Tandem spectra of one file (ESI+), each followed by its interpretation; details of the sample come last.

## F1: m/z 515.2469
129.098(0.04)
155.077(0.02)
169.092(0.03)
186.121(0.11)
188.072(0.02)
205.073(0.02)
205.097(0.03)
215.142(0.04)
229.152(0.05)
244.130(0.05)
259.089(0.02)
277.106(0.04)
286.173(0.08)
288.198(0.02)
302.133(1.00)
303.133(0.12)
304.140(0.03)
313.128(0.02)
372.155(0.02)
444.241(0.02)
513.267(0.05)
Ion C21H35N6O9+, likely [M+H]+ of C21H34N6O9; structure open. (p = 0.91). Retention 1.1 min.
Possible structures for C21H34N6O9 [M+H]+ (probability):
CC(C)C(NC(=O)C(N)CC(N)=O)C(=O)N1CCCC1C(=O)NCC(=O)NC(CCC(=O)O)C(=O)O (in silico), p=0.13
none of these, p=0.87
Peak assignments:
229.152 = C11H21N2O3+
244.130 = C10H18N3O4+
303.133 = C16H19N2O4+

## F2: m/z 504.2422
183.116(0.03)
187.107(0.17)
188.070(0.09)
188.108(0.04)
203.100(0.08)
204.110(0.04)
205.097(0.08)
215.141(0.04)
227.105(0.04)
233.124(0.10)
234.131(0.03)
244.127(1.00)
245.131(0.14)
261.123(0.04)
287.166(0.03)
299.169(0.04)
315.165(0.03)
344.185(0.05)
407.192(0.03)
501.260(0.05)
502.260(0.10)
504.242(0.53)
Ion C24H34N5O7+, likely [M+H]+ of C24H33N5O7; structure open. (p = 0.93). Retention 1.1 min.
Possible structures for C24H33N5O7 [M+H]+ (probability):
NC(=O)CCC(NC(=O)C1CCCN1C(=O)C(Cc1ccc(O)cc1)NC(=O)C1CCCN1)C(=O)O (in silico), p=0.16
NC(=O)CCC(NC(=O)C1CCCN1C(=O)C1CCCN1C(=O)C(N)Cc1ccc(O)cc1)C(=O)O (in silico), p=0.03
none of these, p=0.81
Peak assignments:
187.107 = C8H15N2O3+
188.070 = C11H10NO2+
205.097 = C11H13N2O2+
233.124 = C8H17N4O4+
504.242 = C24H34N5O7+ precursor

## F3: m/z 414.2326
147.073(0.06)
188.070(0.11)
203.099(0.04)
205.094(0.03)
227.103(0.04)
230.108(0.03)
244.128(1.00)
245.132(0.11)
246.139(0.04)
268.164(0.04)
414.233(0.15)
Ion C18H32N5O6+, likely [M+H]+ of C18H31N5O6; structure open. Likely class: Polypeptides. (p = 0.98). Retention 1.2 min.
Possible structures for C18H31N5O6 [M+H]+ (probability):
CC(N)C(=O)NC(C(=O)N1CCCC1C(=O)NC(CCC(N)=O)C(=O)O)C(C)C (in silico), p=0.06
CCC(C)C(NC(=O)CN)C(=O)N1CCCC1C(=O)NC(CCC(N)=O)C(=O)O (in silico), p=0.06
CC(C)CC(NC(=O)CN)C(=O)N1CCCC1C(=O)NC(CCC(N)=O)C(=O)O (in silico), p=0.04
none of these, p=0.84
Peak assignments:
188.070 = C11H10NO2+
227.103 = C10H15N2O4+
244.128 = C10H18N3O4+
414.233 = C18H32N5O6+ precursor

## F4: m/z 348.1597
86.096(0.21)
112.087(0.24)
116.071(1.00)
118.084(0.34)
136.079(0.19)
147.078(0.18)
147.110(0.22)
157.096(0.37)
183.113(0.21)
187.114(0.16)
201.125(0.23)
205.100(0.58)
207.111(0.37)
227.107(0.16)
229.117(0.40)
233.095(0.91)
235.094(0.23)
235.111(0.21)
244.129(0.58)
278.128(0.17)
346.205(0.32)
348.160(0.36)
Ion C14H26N3O5S+, likely [M+H]+ of C14H25N3O5S; structure open. Likely class: Carboxylic acids and derivatives. (p = 0.94). Retention 1.4 min.
Possible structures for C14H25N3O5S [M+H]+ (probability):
Thr-Met-Pro, CSCCC(NC(=O)C(N)C(C)O)C(=O)N1CCCC1C(=O)O, p=0.43
none of these, p=0.57
Peak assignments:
86.096 = C5H12N+
112.087 = C5H10N3+
116.071 = C5H10NO2+
136.079 = C5H14NOS+
147.078 = C5H11N2O3+
157.096 = C7H13N2O2+
183.113 = C9H15N2O2+
187.114 = C10H19OS+
201.125 = C9H17N2O3+
205.100 = C8H17N2O2S+
207.111 = C11H15N2O2+
229.117 = C10H17N2O4+
233.095 = C9H17N2O3S+
235.094 = C13H15O4+
235.111 = C9H19N2O3S+
244.129 = C10H18N3O4+
348.160 = C14H26N3O5S+ precursor

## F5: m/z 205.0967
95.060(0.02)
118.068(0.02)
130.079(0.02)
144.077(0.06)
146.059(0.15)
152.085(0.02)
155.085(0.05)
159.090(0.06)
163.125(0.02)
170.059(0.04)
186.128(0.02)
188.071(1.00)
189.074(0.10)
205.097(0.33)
[M+H]+ of C11H12N2O2. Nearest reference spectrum Tryptophan, NC(Cc1c[nH]c2ccccc12)C(=O)O; the fit is partial, so an isomer is as likely. Ambiguous: O=C(O)CNCc1c[nH]c2ccccc12 fits too. Retention 1.5 min.
Peak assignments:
146.059 = C9H8NO+
159.090 = C10H11N2+
170.059 = C11H8NO+
188.071 = C11H10NO2+
205.097 = C11H13N2O2+ precursor

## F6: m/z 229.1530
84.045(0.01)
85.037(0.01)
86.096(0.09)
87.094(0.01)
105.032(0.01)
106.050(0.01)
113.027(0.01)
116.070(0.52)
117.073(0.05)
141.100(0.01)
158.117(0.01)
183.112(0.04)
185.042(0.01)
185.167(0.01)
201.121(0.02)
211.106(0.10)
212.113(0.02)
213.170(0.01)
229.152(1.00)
Composition C11H21N2O3+; not identified further. Likely class: Carboxylic acids and derivatives. Possibly formed in the source. (p = 1.00). Retention 1.6 min.
Peak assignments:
86.096 = C5H12N+
116.070 = C5H10NO2+
183.112 = C9H15N2O2+
229.152 = C11H21N2O3+ precursor

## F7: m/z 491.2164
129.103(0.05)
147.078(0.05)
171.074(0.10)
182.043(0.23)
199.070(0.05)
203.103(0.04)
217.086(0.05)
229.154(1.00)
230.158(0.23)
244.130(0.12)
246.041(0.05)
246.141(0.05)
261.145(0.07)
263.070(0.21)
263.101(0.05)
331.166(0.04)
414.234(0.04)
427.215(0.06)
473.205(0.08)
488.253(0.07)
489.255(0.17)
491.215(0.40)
Ion C20H35N4O8S+, likely [M+H]+ of C20H34N4O8S; structure open. Likely class: Polypeptides. (p = 0.92). Retention 1.8 min.
Possible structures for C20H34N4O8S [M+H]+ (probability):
CC(C)CC(NC(=O)C1CCCN1C(=O)C(CC(=O)O)NC(=O)C(N)CCS(C)=O)C(=O)O (in silico), p=0.06
CCC(C)C(NC(=O)C1CCCN1C(=O)C(CCS(C)=O)NC(=O)C(N)CC(=O)O)C(=O)O (in silico), p=0.05
none of these, p=0.89
Peak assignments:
129.103 = C6H13N2O+
147.078 = C5H11N2O3+
199.070 = C8H11N2O4+
203.103 = C8H15N2O4+
217.086 = C13H13O3+
229.154 = C11H21N2O3+
261.145 = C11H21N2O5+
473.205 = C20H33N4O7S+
491.215 = C20H35N4O8S+ precursor

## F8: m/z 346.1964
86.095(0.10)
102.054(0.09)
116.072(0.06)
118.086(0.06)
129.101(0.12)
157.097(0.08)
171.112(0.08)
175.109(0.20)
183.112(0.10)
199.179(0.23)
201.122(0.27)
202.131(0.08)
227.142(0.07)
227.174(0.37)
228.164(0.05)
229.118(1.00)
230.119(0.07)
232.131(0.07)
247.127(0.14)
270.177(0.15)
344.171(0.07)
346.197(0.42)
Ion C15H28N3O6+, likely [M+H]+ of C15H27N3O6; structure open. (p = 0.97). Retention 1.8 min.
Possible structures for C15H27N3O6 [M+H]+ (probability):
Glu-Val-Val, CC(C)C(NC(=O)C(NC(=O)C(N)CCC(=O)O)C(C)C)C(=O)O, p=0.05
Asp-Ile-Val, CCC(C)C(NC(=O)C(N)CC(=O)O)C(=O)NC(C(=O)O)C(C)C, p=0.05
Val-Glu-Val, CC(C)C(N)C(=O)NC(CCC(=O)O)C(=O)NC(C(=O)O)C(C)C, p=0.04
none of these, p=0.86
Peak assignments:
86.095 = C5H12N+
102.054 = C4H8NO2+
116.072 = C5H10NO2+
118.086 = C5H12NO2+
129.101 = C6H13N2O+
157.097 = C7H13N2O2+
171.112 = C8H15N2O2+
175.109 = C7H15N2O3+
183.112 = C9H15N2O2+
199.179 = C11H23N2O+
201.122 = C9H17N2O3+
227.174 = C12H23N2O2+
229.118 = C10H17N2O4+
247.127 = C10H19N2O5+
346.197 = C15H28N3O6+ precursor

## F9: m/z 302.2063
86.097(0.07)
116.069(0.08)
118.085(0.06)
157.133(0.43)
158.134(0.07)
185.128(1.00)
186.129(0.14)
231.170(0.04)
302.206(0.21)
Ion C14H28N3O4+, likely [M+H]+ of C14H27N3O4; structure open. (p = 0.99). Retention 2.0 min.
Possible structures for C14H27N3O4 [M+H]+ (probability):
Ala-Ile-Val, CCC(C)C(NC(=O)C(C)N)C(=O)NC(C(=O)O)C(C)C, p=0.07
Ala-Leu-Val, CC(C)CC(NC(=O)C(C)N)C(=O)NC(C(=O)O)C(C)C, p=0.05
none of these, p=0.88
Peak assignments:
86.097 = C5H12N+
116.069 = C5H10NO2+
118.085 = C5H12NO2+
157.133 = C8H17N2O+
185.128 = C9H17N2O2+
302.206 = C14H28N3O4+ precursor

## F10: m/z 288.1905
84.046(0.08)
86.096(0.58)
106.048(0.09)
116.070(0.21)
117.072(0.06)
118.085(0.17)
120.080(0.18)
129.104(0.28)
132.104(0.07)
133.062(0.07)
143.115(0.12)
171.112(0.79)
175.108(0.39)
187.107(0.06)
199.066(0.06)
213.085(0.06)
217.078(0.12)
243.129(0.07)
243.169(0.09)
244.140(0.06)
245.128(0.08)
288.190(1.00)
Ion C13H26N3O4+, likely [M+H]+ of C13H25N3O4; structure open. (p = 0.95). Retention 2.1 min.
Possible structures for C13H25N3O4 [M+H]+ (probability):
Ile-Gly-Val, CCC(C)C(N)C(=O)NCC(=O)NC(C(=O)O)C(C)C, p=0.05
Leu-Gly-Val, CC(C)CC(N)C(=O)NCC(=O)NC(C(=O)O)C(C)C, p=0.05
none of these, p=0.90
Peak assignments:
84.046 = C4H6NO+
86.096 = C5H12N+
116.070 = C5H10NO2+
118.085 = C5H12NO2+
120.080 = C8H10N+
129.104 = C6H13N2O+
133.062 = C4H9N2O3+
171.112 = C8H15N2O2+
175.108 = C7H15N2O3+
187.107 = C8H15N2O3+
243.169 = C12H23N2O3+
288.190 = C13H26N3O4+ precursor

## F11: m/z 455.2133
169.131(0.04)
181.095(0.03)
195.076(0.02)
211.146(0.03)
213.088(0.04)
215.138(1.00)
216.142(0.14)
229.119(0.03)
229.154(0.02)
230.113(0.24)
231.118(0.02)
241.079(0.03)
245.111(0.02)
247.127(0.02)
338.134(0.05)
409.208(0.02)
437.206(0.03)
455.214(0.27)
Ion C20H31N4O8+, likely [M+H]+ of C20H30N4O8; structure open. (p = 0.91). Retention 2.2 min.
Possible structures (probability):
CC(C)C(NC(=O)C1CCCN1C(=O)C(CCC(=O)O)NC(=O)C1CCC(=O)N1)C(=O)O as [M+H]+ (in silico), p=0.16
CC(C)C(NC(=O)C1CCCN1C(=O)C(CCC(=O)O)NC(=O)C(N)CCC(=O)O)C(=O)O as [M+H-H2O]+ (in silico), p=0.03
none of these, p=0.81
Peak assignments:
213.088 = C9H13N2O4+
215.138 = C10H19N2O3+
230.113 = C9H16N3O4+
338.134 = C15H20N3O6+
455.214 = C20H31N4O8+ precursor

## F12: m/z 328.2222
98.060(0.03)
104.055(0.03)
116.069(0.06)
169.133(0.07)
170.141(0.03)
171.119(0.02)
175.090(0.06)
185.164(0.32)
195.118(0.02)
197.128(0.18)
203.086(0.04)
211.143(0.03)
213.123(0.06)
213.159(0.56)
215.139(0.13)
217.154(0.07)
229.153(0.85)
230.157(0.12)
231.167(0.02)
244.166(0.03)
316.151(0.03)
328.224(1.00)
Ion C16H30N3O4+, likely [M+H]+ of C16H29N3O4; structure open. (p = 0.98). Retention 2.3 min.
Possible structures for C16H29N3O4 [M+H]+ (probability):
Val-Leu-Pro, CC(C)CC(NC(=O)C(N)C(C)C)C(=O)N1CCCC1C(=O)O, p=0.06
Diprotin B, CC(C)CC(NC(=O)C1CCCN1C(=O)C(N)C(C)C)C(=O)O, p=0.05
Ile-Val-Pro, CCC(C)C(N)C(=O)NC(C(=O)N1CCCC1C(=O)O)C(C)C, p=0.03
none of these, p=0.86
Peak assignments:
116.069 = C5H10NO2+
169.133 = C9H17N2O+
185.164 = C10H21N2O+
197.128 = C10H17N2O2+
213.123 = C10H17N2O3+
213.159 = C11H21N2O2+
215.139 = C10H19N2O3+
217.154 = C10H21N2O3+
229.153 = C11H21N2O3+
328.224 = C16H30N3O4+ precursor

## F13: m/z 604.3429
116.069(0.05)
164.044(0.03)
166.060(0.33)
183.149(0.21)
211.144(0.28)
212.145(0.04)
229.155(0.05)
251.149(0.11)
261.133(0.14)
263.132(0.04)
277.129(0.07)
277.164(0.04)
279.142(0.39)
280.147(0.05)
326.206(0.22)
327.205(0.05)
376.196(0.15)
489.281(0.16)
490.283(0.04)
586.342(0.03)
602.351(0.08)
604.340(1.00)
Ion C29H46N7O7+, likely [M+H]+ of C29H45N7O7; structure open. Likely class: Polypeptides. (p = 0.97). Retention 3.2 min.
Peak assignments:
183.149 = C10H19N2O+
211.144 = C11H19N2O2+
229.155 = C11H21N2O3+
604.340 = C29H46N7O7+ precursor

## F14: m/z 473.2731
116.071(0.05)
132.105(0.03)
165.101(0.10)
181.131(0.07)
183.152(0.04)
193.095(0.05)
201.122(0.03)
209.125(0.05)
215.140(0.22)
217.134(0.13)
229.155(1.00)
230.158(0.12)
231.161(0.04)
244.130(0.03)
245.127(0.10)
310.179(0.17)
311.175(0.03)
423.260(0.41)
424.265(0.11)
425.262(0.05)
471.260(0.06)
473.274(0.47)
Ion C25H37N4O5+, likely [M+H]+ of C25H36N4O5; structure open. Likely class: Polypeptides. (p = 0.98). Retention 3.2 min.
Possible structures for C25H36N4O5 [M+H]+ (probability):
CCC(C)C(NC(=O)C1CCCN1C(=O)C(Cc1ccccc1)NC(=O)C1CCCN1)C(=O)O (in silico), p=0.06
CC(C)CC(NC(=O)C1CCCN1C(=O)C(Cc1ccccc1)NC(=O)C1CCCN1)C(=O)O (in silico), p=0.03
CCC(C)C(NC(=O)C1CCCN1C(=O)C1CCCN1C(=O)C(N)Cc1ccccc1)C(=O)O (in silico), p=0.03
none of these, p=0.88
Peak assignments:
116.071 = C5H10NO2+
165.101 = C9H13N2O+
209.125 = C6H17N4O4+
215.140 = C10H19N2O3+
217.134 = C13H17N2O+
229.155 = C11H21N2O3+
423.260 = C21H35N4O5+
473.274 = C25H37N4O5+ precursor

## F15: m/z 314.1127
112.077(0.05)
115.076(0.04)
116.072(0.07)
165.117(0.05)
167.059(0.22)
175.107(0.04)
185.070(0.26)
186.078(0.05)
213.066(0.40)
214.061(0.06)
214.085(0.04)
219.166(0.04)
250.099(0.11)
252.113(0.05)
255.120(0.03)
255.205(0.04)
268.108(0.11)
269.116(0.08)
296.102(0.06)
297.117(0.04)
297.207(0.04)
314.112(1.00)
Ion C16H16N3O4+, likely [M+H]+ of C16H15N3O4; structure open. (p = 0.80). Retention 4.0 min.
Peak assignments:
112.077 = C6H10NO+
115.076 = C6H11O2+
116.072 = C5H10NO2+
167.059 = C11H7N2+
185.070 = C11H9N2O+
213.066 = C12H9N2O2+
214.061 = C11H8N3O2+
214.085 = C13H12NO2+
250.099 = C15H12N3O+
252.113 = C15H14N3O+
268.108 = C15H14N3O2+
296.102 = C16H14N3O3+
314.112 = C16H16N3O4+ precursor

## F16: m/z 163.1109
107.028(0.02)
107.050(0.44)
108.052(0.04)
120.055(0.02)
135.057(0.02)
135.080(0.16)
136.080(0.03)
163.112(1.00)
Composition C11H15O+; not identified further. (p = 1.00). Retention 4.1 min.
Possible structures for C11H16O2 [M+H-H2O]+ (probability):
1-(4-ethoxyphenyl)propan-1-ol, CCOc1ccc(C(O)CC)cc1, p=0.18
none of these, p=0.82
Peak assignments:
107.050 = C7H7O+
135.080 = C9H11O+
163.112 = C11H15O+ precursor

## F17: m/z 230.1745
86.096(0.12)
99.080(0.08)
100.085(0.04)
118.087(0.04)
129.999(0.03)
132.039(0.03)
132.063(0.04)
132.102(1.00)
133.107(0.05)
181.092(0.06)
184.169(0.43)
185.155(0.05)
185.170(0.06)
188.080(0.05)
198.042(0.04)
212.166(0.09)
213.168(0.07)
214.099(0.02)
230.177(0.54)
Ion C12H24NO3+, likely [M+H]+ of C12H23NO3; structure open. Likely class: Carboxylic acids and derivatives. (p = 0.95). Retention 4.2 min.
Peak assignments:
86.096 = C5H12N+
99.080 = C6H11O+
118.087 = C5H12NO2+
132.102 = C6H14NO2+
184.169 = C11H22NO+
185.155 = C11H21O2+
212.166 = C12H22NO2+
230.177 = C12H24NO3+ precursor

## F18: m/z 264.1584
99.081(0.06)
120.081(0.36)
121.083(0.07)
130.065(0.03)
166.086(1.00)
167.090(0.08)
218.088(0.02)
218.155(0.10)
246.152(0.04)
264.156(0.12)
Neutral formula C15H21NO3 ([M+H]+); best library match Phe-C6:0, SMILES C(Cc1ccccc1)(NC(=O)CCCCC)C(=O)O. Retention 4.3 min.
Peak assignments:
99.081 = C6H11O+
120.081 = C8H10N+ phenylalanine immonium
166.086 = C9H12NO2+
218.155 = C14H20NO+
264.156 = C15H22NO3+ precursor

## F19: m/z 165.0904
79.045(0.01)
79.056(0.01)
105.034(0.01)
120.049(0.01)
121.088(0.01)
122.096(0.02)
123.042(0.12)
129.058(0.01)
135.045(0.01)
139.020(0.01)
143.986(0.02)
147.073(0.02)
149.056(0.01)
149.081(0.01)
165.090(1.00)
Ion C10H13O2+, likely [M+H]+ of C10H12O2; structure open. (p = 0.94). Retention 4.5 min.
Possible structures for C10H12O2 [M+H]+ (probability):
Propyl benzoate, CCCOC(=O)c1ccccc1, p=0.39
Isopropyl benzoate, CC(C)OC(=O)c1ccccc1, p=0.16
none of these, p=0.45
Peak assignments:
105.034 = C7H5O+
123.042 = C7H7O2+
135.045 = C8H7O2+
165.090 = C10H13O2+ precursor

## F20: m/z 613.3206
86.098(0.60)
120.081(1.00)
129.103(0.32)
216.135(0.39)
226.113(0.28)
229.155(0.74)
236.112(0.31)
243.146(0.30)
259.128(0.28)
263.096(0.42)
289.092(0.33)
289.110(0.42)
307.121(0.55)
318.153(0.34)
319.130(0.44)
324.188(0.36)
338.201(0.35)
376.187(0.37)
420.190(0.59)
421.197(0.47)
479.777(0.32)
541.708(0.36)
Unassigned. Retention 4.6 min.

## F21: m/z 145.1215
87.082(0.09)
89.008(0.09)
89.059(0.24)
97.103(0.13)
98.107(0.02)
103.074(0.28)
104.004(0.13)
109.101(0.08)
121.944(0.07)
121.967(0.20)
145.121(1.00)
Ion C8H17O2+, likely [M+H]+ of C8H16O2; structure open. (p = 0.96). Retention 4.6 min.
Possible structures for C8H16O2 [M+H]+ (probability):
octanoate, CCCCCCCC(=O)O, p=0.44
Hexyl acetate, CCCCCCOC(C)=O, p=0.09
Methyl heptanoate, CCCCCCC(=O)OC, p=0.06
none of these, p=0.41
Peak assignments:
87.082 = C5H11O+
103.074 = C5H11O2+
109.101 = C8H13+
145.121 = C8H17O2+ precursor

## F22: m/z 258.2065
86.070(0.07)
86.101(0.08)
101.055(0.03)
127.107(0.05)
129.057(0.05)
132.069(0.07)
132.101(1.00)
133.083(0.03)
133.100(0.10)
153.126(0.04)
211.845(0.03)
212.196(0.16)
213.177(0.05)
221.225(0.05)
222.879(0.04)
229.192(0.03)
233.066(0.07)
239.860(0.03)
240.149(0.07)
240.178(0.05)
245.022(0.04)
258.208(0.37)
Ion C14H28NO3+, likely [M+H]+ of C14H27NO3; structure open. Likely class: Carboxylic acids and derivatives. (p = 0.92). Retention 5.0 min.
Peak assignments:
132.101 = C6H14NO2+
133.100 = C10H13+
258.208 = C14H28NO3+ precursor

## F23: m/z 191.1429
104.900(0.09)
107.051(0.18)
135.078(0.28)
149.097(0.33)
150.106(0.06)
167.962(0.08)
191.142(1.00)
Composition C13H19O+; not identified further. (p = 1.00). Retention 5.0 min.
Peak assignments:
107.051 = C7H7O+
149.097 = C10H13O+
191.142 = C13H19O+ precursor

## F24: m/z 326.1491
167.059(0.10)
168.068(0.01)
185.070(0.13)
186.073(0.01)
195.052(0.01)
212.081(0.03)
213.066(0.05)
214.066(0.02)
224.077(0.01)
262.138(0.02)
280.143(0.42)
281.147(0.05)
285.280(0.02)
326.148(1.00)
Ion C18H20N3O3+, likely [M+H]+ of C18H19N3O3; structure open. (p = 0.97). Retention 5.3 min.
Possible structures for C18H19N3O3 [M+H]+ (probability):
CCC(C)C(NC(=O)c1cc2c(cn1)[nH]c1ccccc12)C(=O)O, p=0.12
CCC(C)C(NC(=O)c1nccc2c1[nH]c1ccccc12)C(=O)O (in silico), p=0.09
CC(C)CC(NC(=O)c1cc2c(cn1)[nH]c1ccccc12)C(=O)O, p=0.05
none of these, p=0.74
Peak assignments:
167.059 = C11H7N2+
185.070 = C11H9N2O+
212.081 = C12H10N3O+
213.066 = C12H9N2O2+
280.143 = C17H18N3O+
326.148 = C18H20N3O3+ precursor

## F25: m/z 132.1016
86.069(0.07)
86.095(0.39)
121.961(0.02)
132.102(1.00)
Ion C6H14NO2+, likely [M+H]+ of C6H13NO2; structure open. Likely class: Carboxylic acids and derivatives. (p = 0.94). Retention 5.4 min.
Possible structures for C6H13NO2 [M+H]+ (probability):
Isoleucine, CCC(C)C(N)C(=O)O, p=0.30
Leucine, CC(C)CC(N)C(=O)O, p=0.05
none of these, p=0.65
Peak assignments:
86.095 = C5H12N+
132.102 = C6H14NO2+ precursor

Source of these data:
Organism: Staphylococcus epidermidis
MS platform: maXis
Preparation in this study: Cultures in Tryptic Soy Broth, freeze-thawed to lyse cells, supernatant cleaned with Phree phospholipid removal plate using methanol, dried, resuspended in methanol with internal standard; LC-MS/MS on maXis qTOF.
Run details: medium: Tryptic Soy Broth; extract: methanol; setting: healthy human skin isolate; material: bacterial culture supernatant extract
Dataset: Staphylococcus healthy skin isolates
Accession: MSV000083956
